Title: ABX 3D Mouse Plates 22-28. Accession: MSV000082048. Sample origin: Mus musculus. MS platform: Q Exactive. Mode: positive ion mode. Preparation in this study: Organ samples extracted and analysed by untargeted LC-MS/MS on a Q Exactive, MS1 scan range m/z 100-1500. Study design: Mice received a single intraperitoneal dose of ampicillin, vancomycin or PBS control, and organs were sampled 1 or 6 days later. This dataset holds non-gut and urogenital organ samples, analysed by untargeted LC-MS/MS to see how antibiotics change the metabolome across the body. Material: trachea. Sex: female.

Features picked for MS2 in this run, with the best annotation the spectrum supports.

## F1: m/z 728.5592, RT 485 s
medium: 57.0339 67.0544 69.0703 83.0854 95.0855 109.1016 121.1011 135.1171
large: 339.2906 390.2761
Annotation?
The ion is C41H79NO7P+. (p = 1.00).
Fragment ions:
  57.0339 C3H5O+
  67.0544 C5H7+
  69.0703 C5H9+
  83.0854 C6H11+
  95.0855 C7H11+
  109.1016 C8H13+
  121.1011 C9H13+
  135.1171 C10H15+
  339.2906 C21H39O3+
  390.2761 C20H41NO4P+

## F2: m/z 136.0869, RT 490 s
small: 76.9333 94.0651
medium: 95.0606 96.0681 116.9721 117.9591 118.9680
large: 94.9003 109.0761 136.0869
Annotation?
The ion is C7H10N3+. (p = 1.00).
Fragment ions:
  94.0651 C6H8N+ (loss of CH2N2)
  95.0606 C5H7N2+ (loss of C2H3N)
  109.0761 C6H9N2+ (loss of HCN)
  136.0869 C7H10N3+ (precursor)

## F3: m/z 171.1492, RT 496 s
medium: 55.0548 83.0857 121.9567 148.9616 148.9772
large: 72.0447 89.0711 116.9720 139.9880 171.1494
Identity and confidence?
C9H19N2O+; most likely C9H18N2O as [M+H]+. No structure assigned. (p = 0.93).
Chance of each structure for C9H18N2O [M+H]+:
  3-Cyclohexyl-1,1-dimethylurea, CN(C)C(=O)NC1CCCCC1: 0.34
  1-Cyclohexyl-3-ethylurea, CCNC(=O)NC1CCCCC1: 0.04
  something else: 0.62
Fragment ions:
  55.0548 C4H7+
  72.0447 C3H6NO+ (loss of C6H13N)
  83.0857 C6H11+ (loss of C3H8N2O)
  89.0711 C3H9N2O+ (loss of C6H10)
  171.1494 C9H19N2O+ (precursor)

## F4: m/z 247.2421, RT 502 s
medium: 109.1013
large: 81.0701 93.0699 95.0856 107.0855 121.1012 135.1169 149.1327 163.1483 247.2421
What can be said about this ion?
The ion is C18H31+. (p = 1.00).
Fragment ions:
  81.0701 C6H9+
  93.0699 C7H9+
  95.0856 C7H11+
  107.0855 C8H11+
  109.1013 C8H13+
  121.1012 C9H13+
  135.1169 C10H15+
  149.1327 C11H17+ (loss of C7H14)
  163.1483 C12H19+ (loss of C6H12)
  247.2421 C18H31+ (precursor)

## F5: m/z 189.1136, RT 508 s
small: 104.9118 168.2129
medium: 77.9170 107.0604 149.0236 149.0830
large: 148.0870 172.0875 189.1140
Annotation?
The ion is C10H13N4+. (p = 1.00).
Fragment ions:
  107.0604 C6H7N2+ (loss of C4H6N2)
  148.0870 C8H10N3+ (loss of C2H3N)
  149.0830 C7H9N4+ (loss of C3H4)
  172.0875 C10H10N3+ (loss of NH3)
  189.1140 C10H13N4+ (precursor)

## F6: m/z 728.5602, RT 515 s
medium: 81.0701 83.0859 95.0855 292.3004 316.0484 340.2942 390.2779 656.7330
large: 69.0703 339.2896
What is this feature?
The ion is C41H79NO7P+. (p = 1.00).
Fragment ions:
  69.0703 C5H9+
  81.0701 C6H9+
  83.0859 C6H11+
  95.0855 C7H11+
  292.3004 C20H38N+
  339.2896 C21H39O3+
  390.2779 C20H41NO4P+

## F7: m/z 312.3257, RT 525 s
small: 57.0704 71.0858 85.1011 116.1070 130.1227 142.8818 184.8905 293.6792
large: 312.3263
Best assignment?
C20H42NO+; most likely C20H41NO as [M+H]+. No structure assigned. (p = 0.94).
Chance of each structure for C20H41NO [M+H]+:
  2,6-dimethyl-4-tetradecylmorpholine, CCCCCCCCCCCCCCN1CC(C)OC(C)C1: 0.42
  N,N-dimethyloctadecanamide, CCCCCCCCCCCCCCCCCC(=O)N(C)C: 0.04
  Icosanamide, CCCCCCCCCCCCCCCCCCCC(N)=O: 0.04
  something else: 0.50
Fragment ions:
  57.0704 C4H9+
  71.0858 C5H11+
  85.1011 C6H13+
  116.1070 C6H14NO+
  130.1227 C7H16NO+
  312.3263 C20H42NO+ (precursor)

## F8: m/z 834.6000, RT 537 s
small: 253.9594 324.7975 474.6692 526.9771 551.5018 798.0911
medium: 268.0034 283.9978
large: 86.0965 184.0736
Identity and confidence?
Level 3: PC 40:6 | C48H84NO8P | [M+H]+. Sum composition; the individual chains are not resolved.
Fragment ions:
  86.0965 C5H12N+
  184.0736 C5H15NO4P+

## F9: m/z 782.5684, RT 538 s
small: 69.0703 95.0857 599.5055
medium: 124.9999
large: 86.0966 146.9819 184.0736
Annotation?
The ion is C42H82NNaO8P+. Likely class: Glycerophospholipids. (p = 0.95).
Fragment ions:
  86.0966 C5H12N+
  146.9819 C2H5NaO4P+
  599.5055 C39H67O4+

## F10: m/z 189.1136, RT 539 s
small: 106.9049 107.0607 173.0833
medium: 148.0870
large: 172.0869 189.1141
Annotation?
The ion is C10H13N4+. (p = 1.00).
Fragment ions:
  107.0607 C6H7N2+ (loss of C4H6N2)
  148.0870 C8H10N3+ (loss of C2H3N)
  172.0869 C10H10N3+ (loss of NH3)
  173.0833 C9H9N4+ (loss of CH4)
  189.1141 C10H13N4+ (precursor)

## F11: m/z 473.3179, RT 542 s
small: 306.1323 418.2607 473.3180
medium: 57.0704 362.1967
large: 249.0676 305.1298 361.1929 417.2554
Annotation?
C29H46O3P+; most likely C29H45O3P as [M+H]+. No structure assigned. Likely class: Benzene and substituted derivatives. (p = 0.94).
Chance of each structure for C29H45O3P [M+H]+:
  CC(C)(C)c1ccc(OP(C)(=O)Oc2ccc(C(C)(C)C)cc2C(C)(C)C)c(C(C)(C)C)c1: 0.25
  bis(2,4-ditert-butylphenyl) methyl phosphite, COP(Oc1ccc(C(C)(C)C)cc1C(C)(C)C)Oc1ccc(C(C)(C)C)cc1C(C)(C)C: 0.14
  Cc1cc(C(C)(C)C)c(OP(O)Oc2ccc(C(C)(C)C)cc2C(C)(C)C)c(C(C)(C)C)c1: 0.11
  something else: 0.50
Fragment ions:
  57.0704 C4H9+
  249.0676 C13H14O3P+
  305.1298 C17H22O3P+
  361.1929 C21H30O3P+
  417.2554 C25H38O3P+ (loss of C4H8)
  473.3180 C29H46O3P+ (precursor)

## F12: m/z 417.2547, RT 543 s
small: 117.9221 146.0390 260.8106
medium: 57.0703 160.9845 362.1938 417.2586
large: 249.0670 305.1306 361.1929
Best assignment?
C25H38O3P+; most likely C25H37O3P as [M+H]+. No structure assigned. (p = 0.90).
Chance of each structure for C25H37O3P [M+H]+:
  CC(C)(C)c1ccc(OP(C)(=O)Oc2ccc(C(C)(C)C)cc2C(C)(C)C)cc1 (in silico): 0.08
  Cc1ccc(OP(O)Oc2ccc(C(C)(C)C)cc2C(C)(C)C)c(C(C)(C)C)c1: 0.05
  Cc1cc(C(C)(C)C)ccc1OP(O)Oc1ccc(C(C)(C)C)cc1C(C)(C)C: 0.04
  something else: 0.83
Fragment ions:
  57.0703 C4H9+
  249.0670 C13H14O3P+
  305.1306 C17H22O3P+
  361.1929 C21H30O3P+ (loss of C4H8)
  417.2586 C25H38O3P+ (precursor)
